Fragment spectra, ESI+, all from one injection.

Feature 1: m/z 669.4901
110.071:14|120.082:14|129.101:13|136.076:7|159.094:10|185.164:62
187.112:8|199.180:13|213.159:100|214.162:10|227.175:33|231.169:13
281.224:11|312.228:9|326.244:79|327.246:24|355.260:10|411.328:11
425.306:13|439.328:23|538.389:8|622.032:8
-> Ion C34H65N6O7+, likely [M+H]+ of C34H64N6O7; structure open. Confidence 0.94. Retention time: 4.4 min.
Fragment ions: m/z 231.169 C11H23N2O3+ | m/z 227.175 C12H23N2O2+ | m/z 213.159 C11H21N2O2+ | m/z 199.180 C11H23N2O+ | m/z 187.112 C13H15O+ | m/z 185.164 C10H21N2O+ | m/z 136.076 C8H10NO+ | m/z 129.101 C6H13N2O+ | m/z 120.082 C8H10N+ | m/z 110.071 C5H8N3+

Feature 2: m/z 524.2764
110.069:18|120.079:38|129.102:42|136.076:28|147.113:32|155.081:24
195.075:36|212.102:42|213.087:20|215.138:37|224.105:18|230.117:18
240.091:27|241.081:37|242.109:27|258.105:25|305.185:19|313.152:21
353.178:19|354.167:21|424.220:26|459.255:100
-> Unassigned. Retention time: 3.1 min.

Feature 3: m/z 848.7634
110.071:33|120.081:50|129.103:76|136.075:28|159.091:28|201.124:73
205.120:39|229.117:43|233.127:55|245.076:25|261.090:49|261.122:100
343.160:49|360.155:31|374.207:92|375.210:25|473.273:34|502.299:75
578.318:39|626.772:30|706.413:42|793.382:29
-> No confident match or formula. Retention time: 4.4 min.

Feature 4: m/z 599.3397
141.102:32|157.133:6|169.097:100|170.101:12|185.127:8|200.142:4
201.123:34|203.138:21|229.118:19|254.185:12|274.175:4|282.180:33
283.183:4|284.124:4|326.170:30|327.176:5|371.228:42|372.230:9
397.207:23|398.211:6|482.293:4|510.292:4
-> Ion C27H47N6O9+, likely [M+H]+ of C27H46N6O9; structure open. Confidence 0.99. Retention time: 3.3 min.
Fragment ions: m/z 282.180 C14H24N3O3+ | m/z 274.175 C12H24N3O4+ | m/z 254.185 C13H24N3O2+ | m/z 203.138 C9H19N2O3+ | m/z 201.123 C9H17N2O3+ | m/z 185.127 C9H17N2O2+ | m/z 169.097 C8H13N2O2+ | m/z 157.133 C8H17N2O+ | m/z 141.102 C7H13N2O+

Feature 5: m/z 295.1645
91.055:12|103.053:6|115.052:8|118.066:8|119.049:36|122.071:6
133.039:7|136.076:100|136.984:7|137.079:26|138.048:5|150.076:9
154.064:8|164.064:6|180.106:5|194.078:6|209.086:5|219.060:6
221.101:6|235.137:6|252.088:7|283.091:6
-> Ion C15H23N2O4+, likely [M+H]+ of C15H22N2O4; structure open. Confidence 0.91. Retention time: 1.8 min.
Fragment ions: m/z 154.064 C11H8N+ | m/z 150.076 C5H12NO4+ | m/z 136.076 C8H10NO+ | m/z 133.039 C7H5N2O+ | m/z 119.049 C8H7O+ | m/z 118.066 C8H8N+ | m/z 115.052 C9H7+ | m/z 103.053 C8H7+ | m/z 91.055 C7H7+

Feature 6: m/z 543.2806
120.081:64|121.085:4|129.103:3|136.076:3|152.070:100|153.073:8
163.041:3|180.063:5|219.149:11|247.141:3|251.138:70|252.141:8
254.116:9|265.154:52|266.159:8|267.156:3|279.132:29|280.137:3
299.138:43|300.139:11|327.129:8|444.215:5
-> Ion C28H39N4O7+, likely [M+H]+ of C28H38N4O7; structure open. Class: Polypeptides. Confidence 0.98. Retention time: 3.9 min.
Fragment ions: m/z 327.129 C13H19N4O6+ | m/z 299.138 C17H19N2O3+ | m/z 265.154 C14H21N2O3+ | m/z 254.116 C16H16NO2+ | m/z 251.138 C13H19N2O3+ | m/z 219.149 C13H19N2O+ | m/z 152.070 C8H10NO2+ | m/z 120.081 C8H10N+

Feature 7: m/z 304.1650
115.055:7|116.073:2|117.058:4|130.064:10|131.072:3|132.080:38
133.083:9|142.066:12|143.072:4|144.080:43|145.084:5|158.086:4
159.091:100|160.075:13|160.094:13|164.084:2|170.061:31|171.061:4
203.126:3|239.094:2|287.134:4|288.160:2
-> Ion formula C16H22N3O3+; adduct and structure open. Class: Carboxylic acids and derivatives. Confidence 1.00. Retention time: 3.3 min.
Fragment ions: m/z 170.061 C11H8NO+ | m/z 160.075 C10H10NO+ | m/z 159.091 C10H11N2+ | m/z 144.080 C10H10N+ | m/z 142.066 C10H8N+ | m/z 132.080 C9H10N+ | m/z 130.064 C9H8N+ | m/z 115.055 C9H7+

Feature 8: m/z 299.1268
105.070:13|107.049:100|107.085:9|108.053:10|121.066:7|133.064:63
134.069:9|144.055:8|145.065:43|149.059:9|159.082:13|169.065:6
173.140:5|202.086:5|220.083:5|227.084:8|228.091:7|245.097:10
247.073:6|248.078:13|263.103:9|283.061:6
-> Level 3: C18H18O4 | [M+H]+ | Enterolactone or isomer | O=C1OCC(Cc2cccc(O)c2)C1Cc1cccc(O)c1. Belongs to Furanoid lignans. Retention time: 4.4 min.
Fragment ions: m/z 263.103 C18H15O2+ (loss of 2 H2O) | m/z 245.097 C18H13O+ (loss of 3 H2O) | m/z 159.082 C11H11O+ | m/z 149.059 C9H9O2+ | m/z 145.065 C10H9O+ | m/z 133.064 C9H9O+ | m/z 121.066 C8H9O+ | m/z 107.049 C7H7O+ | m/z 105.070 C8H9+

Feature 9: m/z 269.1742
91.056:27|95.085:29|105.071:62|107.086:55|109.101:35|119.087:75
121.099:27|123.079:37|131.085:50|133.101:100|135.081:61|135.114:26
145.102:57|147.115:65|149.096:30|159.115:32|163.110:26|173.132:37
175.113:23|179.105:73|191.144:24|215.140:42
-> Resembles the [M+H]+ spectrum of Verrucarol (CC1=CC2OC3CC(O)C(C)(C2(CO)CC1)C31CO1, m/z 267.1591); the precursor differs by +H2. 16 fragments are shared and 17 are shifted. That gives C15H24O4 ([M+H]+). The formula is firmer than the structure. Retention time: 2.5 min.
Fragment ions: m/z 215.140 C15H19O+ (loss of 3 H2O) | m/z 191.144 C13H19O+ (loss of C2H6O3) | m/z 175.113 C12H15O+ (loss of C3H10O3) | m/z 173.132 C13H17+ (loss of C2H8O4) | m/z 163.110 C11H15O+ | m/z 159.115 C12H15+ | m/z 149.096 C10H13O+ | m/z 147.115 C11H15+ | m/z 145.102 C11H13+ | m/z 135.081 C9H11O+ | m/z 133.101 C10H13+ | m/z 131.085 C10H11+ | m/z 123.079 C8H11O+ | m/z 121.099 C9H13+ | m/z 119.087 C9H11+ | m/z 109.101 C8H13+ | m/z 107.086 C8H11+ | m/z 105.071 C8H9+ | m/z 95.085 C7H11+

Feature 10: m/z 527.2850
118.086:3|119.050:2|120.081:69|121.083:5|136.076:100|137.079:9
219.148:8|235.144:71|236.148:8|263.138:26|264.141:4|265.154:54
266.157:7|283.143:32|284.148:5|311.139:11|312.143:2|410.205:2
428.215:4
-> Ion C28H39N4O6+, likely [M+H]+ of C28H38N4O6; structure open. Class: Polypeptides. Confidence 1.00. Retention time: 4.1 min.
Possible structures for C28H38N4O6 [M+H]+ (probability): CC(C)C(N)C(=O)NC(Cc1ccc(O)cc1)C(=O)NC(Cc1ccccc1)C(=O)NC(C(=O)O)C(C)C (in silico) 0.19 | something else 0.81
Fragment ions: m/z 428.215 C23H30N3O5+ (loss of C5H9NO) | m/z 311.139 C18H19N2O3+ | m/z 283.143 C17H19N2O2+ | m/z 265.154 C14H21N2O3+ | m/z 263.138 C14H19N2O3+ | m/z 235.144 C13H19N2O2+ | m/z 219.148 C13H19N2O+ | m/z 136.076 C8H10NO+ | m/z 120.081 C8H10N+

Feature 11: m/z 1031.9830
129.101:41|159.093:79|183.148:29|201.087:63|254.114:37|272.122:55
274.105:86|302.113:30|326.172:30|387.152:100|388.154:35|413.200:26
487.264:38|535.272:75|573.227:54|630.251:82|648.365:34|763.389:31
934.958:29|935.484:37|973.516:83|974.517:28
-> Unassigned. Retention time: 4.0 min.

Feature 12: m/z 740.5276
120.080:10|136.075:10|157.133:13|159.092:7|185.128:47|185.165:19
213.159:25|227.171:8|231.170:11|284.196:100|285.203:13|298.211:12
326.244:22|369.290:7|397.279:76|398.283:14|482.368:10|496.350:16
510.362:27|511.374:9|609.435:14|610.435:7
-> Ion C37H70N7O8+, likely [M+H]+ of C37H69N7O8; structure open. Class: Carboxylic acids and derivatives. Confidence 0.94. Retention time: 4.5 min.
Fragment ions: m/z 496.350 C25H46N5O5+ | m/z 369.290 C24H37N2O+ | m/z 298.211 C15H28N3O3+ | m/z 284.196 C14H26N3O3+ | m/z 231.170 C11H23N2O3+ | m/z 213.159 C11H21N2O2+ | m/z 185.165 C10H21N2O+ | m/z 185.128 C9H17N2O2+ | m/z 159.092 C10H11N2+ | m/z 157.133 C8H17N2O+ | m/z 136.075 C8H10NO+ | m/z 120.080 C8H10N+

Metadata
Sample origin: Mus musculus
MS platform: impact
Material: caecum tissue
Method: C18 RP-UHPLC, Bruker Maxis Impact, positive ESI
Extract: methanol-water (1:1)
Health: healthy
Dataset: SEED Grants - Intestinal FXR agonism protects against colon cancer via secondary metabolites communication
